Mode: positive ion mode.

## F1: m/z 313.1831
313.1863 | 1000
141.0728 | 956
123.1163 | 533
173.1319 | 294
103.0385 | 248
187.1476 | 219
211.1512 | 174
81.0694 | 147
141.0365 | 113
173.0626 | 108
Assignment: Precursor ion composition C17H29O3S+; no structure assigned. Elutes at 255 s.
Peak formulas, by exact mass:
  81.0694 C6H9+
  103.0385 C4H7O3+
  123.1163 C9H15+
  141.0365 C7H9OS+
  141.0728 C8H13S+
  173.0626 C8H13O2S+
  173.1319 C13H17+
  187.1476 C14H19+
  211.1512 C13H23S+

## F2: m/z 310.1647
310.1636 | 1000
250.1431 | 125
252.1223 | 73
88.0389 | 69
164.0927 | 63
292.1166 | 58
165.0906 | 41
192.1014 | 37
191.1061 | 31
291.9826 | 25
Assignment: The ion is C16H24NO5+. Estimated probability 1.00. Elutes at 167 s.
Peak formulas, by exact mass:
  88.0389 C3H6NO2+
  165.0906 C10H13O2+
  191.1061 C12H15O2+
  192.1014 C11H14NO2+
  250.1431 C14H20NO3+ loss of C2H4O2
  252.1223 C13H18NO4+ loss of C3H6O
  310.1636 C16H24NO5+ precursor

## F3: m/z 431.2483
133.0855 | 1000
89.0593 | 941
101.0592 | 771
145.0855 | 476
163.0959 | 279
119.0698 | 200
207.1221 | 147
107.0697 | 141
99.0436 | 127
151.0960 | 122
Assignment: Ion C18H39O11+, likely [M+H]+ of C18H38O11; structure open. Class: Organooxygen compounds. Estimated probability 0.99. Elutes at 168 s.
Peak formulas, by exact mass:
  89.0593 C4H9O2+
  99.0436 C5H7O2+
  101.0592 C5H9O2+
  107.0697 C4H11O3+
  119.0698 C5H11O3+
  133.0855 C6H13O3+
  145.0855 C7H13O3+
  151.0960 C6H15O4+
  163.0959 C7H15O4+
  207.1221 C9H19O5+

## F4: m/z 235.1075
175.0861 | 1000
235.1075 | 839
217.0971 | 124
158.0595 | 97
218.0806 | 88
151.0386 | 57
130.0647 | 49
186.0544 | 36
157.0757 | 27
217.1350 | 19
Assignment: Ion C12H15N2O3+, likely [M+H]+ of C12H14N2O3; structure open. Estimated probability 0.91. Elutes at 144 s.
Possible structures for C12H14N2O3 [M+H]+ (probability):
  COC(=O)C(N)CC1C(=O)Nc2ccccc21 (in silico): 15%
  COC(=O)CC1c2ccccc2NC(=O)C1N: 5%
  COC(=O)C1CC2c3ccccc3NOC2N1: 5%
  COC(=O)C1CC2(O)c3ccccc3NC2N1: 5%
  not listed: 70%
Peak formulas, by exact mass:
  130.0647 C9H8N+
  151.0386 C8H7O3+ loss of C4H8N2
  158.0595 C10H8NO+ loss of C2H7NO2
  175.0861 C10H11N2O+ loss of C2H4O2
  217.0971 C12H13N2O2+ loss of H2O
  218.0806 C12H12NO3+ loss of NH3
  235.1075 C12H15N2O3+ precursor

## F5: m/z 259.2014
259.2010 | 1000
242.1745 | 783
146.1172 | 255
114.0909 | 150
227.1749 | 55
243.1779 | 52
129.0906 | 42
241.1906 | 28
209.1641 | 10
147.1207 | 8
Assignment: Ion C13H27N2O3+, likely [M+H]+ of C13H26N2O3; structure open. Estimated probability 1.00. Elutes at 177 s.
Possible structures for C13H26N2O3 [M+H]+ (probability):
  methyl 6-(6-aminohexanoylamino)hexanoate, COC(=O)CCCCCNC(=O)CCCCCN (in silico): 21%
  not listed: 79%
Peak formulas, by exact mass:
  114.0909 C6H12NO+
  129.0906 C7H13O2+
  146.1172 C7H16NO2+
  227.1749 C12H23N2O2+ loss of CH4O
  242.1745 C13H24NO3+ loss of NH3
  259.2010 C13H27N2O3+ precursor

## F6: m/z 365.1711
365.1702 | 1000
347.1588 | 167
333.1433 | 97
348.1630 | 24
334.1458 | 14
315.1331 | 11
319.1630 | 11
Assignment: Ion C18H25N2O6+, likely [M+H]+ of C18H24N2O6; structure open. Estimated probability 0.77. Elutes at 190 s.
Peak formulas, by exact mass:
  315.1331 C17H19N2O4+ loss of CH6O2
  319.1630 C17H23N2O4+ loss of CH2O2
  333.1433 C17H21N2O5+ loss of CH4O
  347.1588 C18H23N2O5+ loss of H2O
  365.1702 C18H25N2O6+ precursor

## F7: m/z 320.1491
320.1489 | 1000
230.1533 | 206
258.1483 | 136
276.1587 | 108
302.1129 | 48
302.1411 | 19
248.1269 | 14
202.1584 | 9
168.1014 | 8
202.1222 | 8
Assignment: The ion is C17H22NO5+. Estimated probability 0.98. Elutes at 149 s.
Peak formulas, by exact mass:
  202.1584 C14H20N+
  230.1533 C15H20NO+ loss of C2H2O4
  248.1269 C14H18NO3+ loss of C3H4O2
  258.1483 C16H20NO2+ loss of CH2O3
  276.1587 C16H22NO3+ loss of CO2
  302.1129 C17H18O5+•
  320.1489 C17H22NO5+ precursor

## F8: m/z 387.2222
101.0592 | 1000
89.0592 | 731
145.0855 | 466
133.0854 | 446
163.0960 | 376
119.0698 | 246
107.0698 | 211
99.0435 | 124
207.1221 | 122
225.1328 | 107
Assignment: Ion C16H35O10+, likely [M+H]+ of C16H34O10; structure open. Estimated probability 0.98. Elutes at 149 s.
Possible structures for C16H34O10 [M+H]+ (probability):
  OCCOCCOCC(O)COCCOCC(O)COCCOCCO (in silico): 11%
  OCCOCC(COCCOCC(COCCO)OCCO)OCCO: 5%
  not listed: 84%
Peak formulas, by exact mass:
  89.0592 C4H9O2+
  99.0435 C5H7O2+
  101.0592 C5H9O2+
  107.0698 C4H11O3+
  119.0698 C5H11O3+
  133.0854 C6H13O3+
  145.0855 C7H13O3+
  163.0960 C7H15O4+
  207.1221 C9H19O5+
  225.1328 C9H21O6+

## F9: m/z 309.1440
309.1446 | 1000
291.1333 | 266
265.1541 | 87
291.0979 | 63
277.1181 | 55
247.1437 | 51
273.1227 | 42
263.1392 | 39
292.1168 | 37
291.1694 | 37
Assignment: The ion is C15H21N2O5+. Estimated probability 1.00. Elutes at 165 s.
Peak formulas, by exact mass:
  247.1437 C14H19N2O2+ loss of CH2O3
  265.1541 C14H21N2O3+ loss of CO2
  273.1227 C15H17N2O3+ loss of 2 H2O
  291.1333 C15H19N2O4+ loss of H2O
  292.1168 C15H18NO5+ loss of NH3
  309.1446 C15H21N2O5+ precursor

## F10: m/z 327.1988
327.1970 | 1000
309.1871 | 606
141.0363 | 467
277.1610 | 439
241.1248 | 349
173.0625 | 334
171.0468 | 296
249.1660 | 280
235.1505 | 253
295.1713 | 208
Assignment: The ion is C18H31O3S+. Estimated probability 0.97. Elutes at 274 s.
Peak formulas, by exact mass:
  141.0363 C7H9OS+
  171.0468 C8H11O2S+
  173.0625 C8H13O2S+
  235.1505 C15H23S+ loss of C3H8O3
  241.1248 C13H21O2S+ loss of C5H10O
  249.1660 C16H25S+ loss of C2H6O3
  277.1610 C17H25OS+ loss of CH6O2
  295.1713 C17H27O2S+ loss of CH4O
  309.1871 C18H29O2S+ loss of H2O
  327.1970 C18H31O3S+ precursor

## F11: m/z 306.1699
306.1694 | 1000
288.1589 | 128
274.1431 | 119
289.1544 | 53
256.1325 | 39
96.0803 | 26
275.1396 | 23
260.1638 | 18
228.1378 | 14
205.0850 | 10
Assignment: Ion C17H24NO4+, likely [M+H]+ of C17H23NO4; structure open. Estimated probability 0.91. Elutes at 192 s.
Possible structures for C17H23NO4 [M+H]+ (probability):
  COC1CC=C2CCN3CCCC4(O)COC(=O)C=C4C23C1: 21%
  COC1CC=C2CCN3CCCC4(CO)OC(=O)C=C4C23C1: 6%
  CCC1=CC2CC3(OC(=O)C=C13)C1CCC(C(OC)OC)N21: 4%
  COC(=O)CCC1CC2=CC(=O)OC23CC1N1CCCCC13 (in silico): 3%
  not listed: 66%
Peak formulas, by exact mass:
  96.0803 C6H10N+
  205.0850 C12H13O3+
  228.1378 C15H18NO+ loss of C2H6O3
  256.1325 C16H18NO2+ loss of CH6O2
  260.1638 C16H22NO2+ loss of CH2O2
  274.1431 C16H20NO3+ loss of CH4O
  288.1589 C17H22NO3+ loss of H2O
  306.1694 C17H24NO4+ precursor

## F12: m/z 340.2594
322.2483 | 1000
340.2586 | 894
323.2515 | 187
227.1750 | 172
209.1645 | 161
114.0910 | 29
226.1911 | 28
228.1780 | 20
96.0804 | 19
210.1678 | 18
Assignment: The ion is C18H34N3O3+. Class: Lactams. Estimated probability 1.00. Elutes at 200 s.
Peak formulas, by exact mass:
  209.1645 C12H21N2O+
  227.1750 C12H23N2O2+
  322.2483 C18H32N3O2+ loss of H2O
  340.2586 C18H34N3O3+ precursor

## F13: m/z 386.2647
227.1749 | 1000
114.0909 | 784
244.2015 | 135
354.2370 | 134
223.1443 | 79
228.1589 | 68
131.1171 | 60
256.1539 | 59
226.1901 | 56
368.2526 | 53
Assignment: Ion C19H36N3O5+, likely [M+H]+ of C19H35N3O5; structure open. Class: Fatty Acyls. Estimated probability 0.99. Elutes at 242 s.
Peak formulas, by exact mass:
  114.0909 C6H12NO+
  131.1171 C6H15N2O+
  226.1901 C12H24N3O+
  227.1749 C12H23N2O2+
  228.1589 C12H22NO3+
  244.2015 C12H26N3O2+
  256.1539 C13H22NO4+
  354.2370 C18H32N3O4+ loss of CH4O
  368.2526 C19H34N3O4+ loss of H2O

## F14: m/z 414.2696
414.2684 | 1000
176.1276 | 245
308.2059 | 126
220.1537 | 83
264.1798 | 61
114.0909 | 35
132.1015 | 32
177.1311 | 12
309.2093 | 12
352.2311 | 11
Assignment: Ion formula probably C18H40NO9+. Estimated probability 0.82. Elutes at 145 s.
Peak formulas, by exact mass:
  114.0909 C6H12NO+
  132.1015 C6H14NO2+
  176.1276 C8H18NO3+
  220.1537 C10H22NO4+
  264.1798 C12H26NO5+
  308.2059 C14H30NO6+
  352.2311 C16H34NO7+ loss of C2H6O2
  414.2684 C18H40NO9+ precursor

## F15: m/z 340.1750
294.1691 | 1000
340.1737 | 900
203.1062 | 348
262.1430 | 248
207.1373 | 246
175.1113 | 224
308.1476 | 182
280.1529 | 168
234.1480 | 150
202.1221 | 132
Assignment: Ion C17H26NO6+, likely [M+H]+ of C17H25NO6; structure open. Class: Carboxylic acids and derivatives. Estimated probability 0.97. Elutes at 270 s.
Peak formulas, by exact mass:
  175.1113 C12H15O+
  202.1221 C13H16NO+
  203.1062 C13H15O2+
  207.1373 C13H19O2+
  234.1480 C14H20NO2+
  262.1430 C15H20NO3+ loss of C2H6O3
  280.1529 C15H22NO4+ loss of C2H4O2
  294.1691 C16H24NO4+ loss of CH2O2
  308.1476 C16H22NO5+ loss of CH4O
  340.1737 C17H26NO6+ precursor

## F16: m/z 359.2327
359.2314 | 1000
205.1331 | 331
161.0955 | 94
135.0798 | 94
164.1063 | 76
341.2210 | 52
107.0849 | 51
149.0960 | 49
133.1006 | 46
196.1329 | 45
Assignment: The ion is C21H31N2O3+. Estimated probability 0.93. Elutes at 281 s.
Peak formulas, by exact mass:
  107.0849 C8H11+
  133.1006 C10H13+
  135.0798 C9H11O+
  149.0960 C10H13O+
  161.0955 C11H13O+
  164.1063 C10H14NO+
  196.1329 C11H18NO2+
  205.1331 C12H17N2O+
  341.2210 C21H29N2O2+ loss of H2O
  359.2314 C21H31N2O3+ precursor

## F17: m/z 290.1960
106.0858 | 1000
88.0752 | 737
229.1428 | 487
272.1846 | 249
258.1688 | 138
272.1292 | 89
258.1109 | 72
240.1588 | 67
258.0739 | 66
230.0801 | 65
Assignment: Ion C14H28NO5+, likely [M+H]+ of C14H27NO5; structure open. Estimated probability 1.00. Elutes at 287 s.
Possible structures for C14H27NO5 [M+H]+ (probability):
  O=C(O)CCCCCCCCC(=O)OCCNCCO (in silico): 11%
  10-[bis(2-hydroxyethyl)amino]-10-oxodecanoic acid, O=C(O)CCCCCCCCC(=O)N(CCO)CCO (in silico): 4%
  not listed: 85%
Peak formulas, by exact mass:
  88.0752 C4H10NO+
  106.0858 C4H12NO2+
  229.1428 C12H21O4+ loss of C2H7NO
  240.1588 C13H22NO3+ loss of CH6O2
  258.1688 C13H24NO4+ loss of CH4O
  272.1846 C14H26NO4+ loss of H2O

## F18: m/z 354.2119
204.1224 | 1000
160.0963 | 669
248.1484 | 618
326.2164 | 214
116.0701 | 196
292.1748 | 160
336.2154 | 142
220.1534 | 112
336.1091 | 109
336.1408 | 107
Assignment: Ion C15H32NO8+, likely [M+H]+ of C15H31NO8; structure open. Estimated probability 0.93. Elutes at 166 s.
Peak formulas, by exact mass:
  116.0701 C5H10NO2+
  160.0963 C7H14NO3+
  204.1224 C9H18NO4+
  220.1534 C10H22NO4+
  248.1484 C11H22NO5+
  292.1748 C13H26NO6+ loss of C2H6O2
  326.2164 C14H32NO7+ loss of CO

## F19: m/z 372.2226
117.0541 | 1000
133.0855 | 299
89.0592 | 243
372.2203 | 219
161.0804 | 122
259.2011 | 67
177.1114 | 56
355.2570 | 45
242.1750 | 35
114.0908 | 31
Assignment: Ion C15H34NO9+, likely [M+NH4]+ of C15H30O9; structure open. Estimated probability 0.99. Elutes at 222 s.
Possible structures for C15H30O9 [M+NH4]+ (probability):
  COC(=O)COCCOCCOCCOCCOCCOCCO: 46%
  O=C(O)CCOCCOCCOCCOCCOCCOCCO: 22%
  not listed: 32%
Peak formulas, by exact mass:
  89.0592 C4H9O2+
  117.0541 C5H9O3+
  133.0855 C6H13O3+
  161.0804 C7H13O4+
  177.1114 C8H17O4+
  372.2203 C15H34NO9+ precursor

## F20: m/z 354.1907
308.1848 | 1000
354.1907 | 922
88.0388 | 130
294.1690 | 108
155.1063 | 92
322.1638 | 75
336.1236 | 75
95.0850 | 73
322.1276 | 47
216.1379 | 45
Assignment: Ion C18H28NO6+, likely [M+H]+ of C18H27NO6; structure open. Estimated probability 0.94. Elutes at 275 s.
Peak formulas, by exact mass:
  88.0388 C3H6NO2+
  95.0850 C7H11+
  155.1063 C9H15O2+
  216.1379 C14H18NO+
  294.1690 C16H24NO4+ loss of C2H4O2
  308.1848 C17H26NO4+ loss of CH2O2
  322.1638 C17H24NO5+ loss of CH4O
  354.1907 C18H28NO6+ precursor

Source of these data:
Source given for the study: environmental samples
Mass spectrometer: LTQ Orbitrap Elite
Material: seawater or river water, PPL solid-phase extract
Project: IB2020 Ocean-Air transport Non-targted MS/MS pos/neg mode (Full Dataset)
